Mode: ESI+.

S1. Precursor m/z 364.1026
strong (>30%): 111.0439 [C6H7O2+] 129.0543 [C6H9O3+] 146.0599 [C9H8NO+] 148.0392 [C8H6NO2+] 171.0649 [C8H11O4+ (loss of C9H7NO4)] 172.0390 [C10H6NO2+ (loss of C7H12O6)] 217.0707 [C9H13O6+ (loss of C8H5NO2)]
medium (5-30%): 61.0289 [C2H5O2+] 67.0546 [C5H7+] 69.0338 [C4H5O+] 83.0492 [C5H7O+] 93.0334 [C6H5O+] 95.0492 [C6H7O+] 121.0286 [C7H5O2+] 139.0386 [C7H7O3+] 139.1135 153.0543 [C8H9O3+] 157.0492 [C7H9O4+] 190.0508 199.0597 [C9H11O5+ (loss of C8H7NO3)] 346.0899 364.0997 [precursor]
ID: Ion formula C17H18NO8+; adduct and structure open. (p = 0.99). It comes off at 31 s.

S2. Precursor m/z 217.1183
strong (>30%): 84.0445 [C4H6NO+ (loss of C5H11NO3)] 158.0811 [C7H12NO3+ (loss of C2H5NO)]
medium (5-30%): 67.0545 [C5H7+ (loss of C4H10N2O4)] 69.0337 [C4H5O+ (loss of C5H12N2O3)] 83.0491 [C5H7O+ (loss of C4H10N2O3)] 84.0808 [C5H10N+ (loss of C4H7NO4)] 95.0490 [C6H7O+ (loss of C3H10N2O3)] 111.0440 [C6H7O2+ (loss of C3H10N2O2)] 126.0910 [C7H12NO+ (loss of C2H5NO3)] 129.0544 [C6H9O3+ (loss of C3H8N2O)] 129.1020 [C6H13N2O+ (loss of C3H4O3)] 153.0533 171.0648 [C8H11O4+ (loss of CH6N2)]
weak (<5%): 61.0289 70.0653 84.9597 97.9987 98.0050 139.0377 143.0816 158.1167 200.0905
ID: Likely formula C9H16N2O4 ([M+H]+, ion C9H17N2O4+). Class: Carboxylic acids and derivatives. (p = 0.83). It comes off at 32 s.

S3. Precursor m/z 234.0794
strong (>30%): 160.0427 [C6H10NO2S+ (loss of C3H6O2)] 188.0737 [C8H14NO2S+ (loss of CH2O2)]
medium (5-30%): 56.0499 [C3H6N+ (loss of C6H10O4S)] 70.0652 [C4H8N+ (loss of C5H8O4S)] 114.0370 [C5H8NS+ (loss of C4H8O4)] 234.0786 [precursor]
weak (<5%): 58.0654 [C3H8N+ (loss of C6H8O4S)] 80.9752
ID: Likely formula C9H15NO4S ([M+H]+, ion C9H16NO4S+). Class: Carboxylic acids and derivatives. (p = 0.86). It comes off at 33 s.

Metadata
Source given for the study: environmental samples
Mass spectrometer: Q Exactive
Method: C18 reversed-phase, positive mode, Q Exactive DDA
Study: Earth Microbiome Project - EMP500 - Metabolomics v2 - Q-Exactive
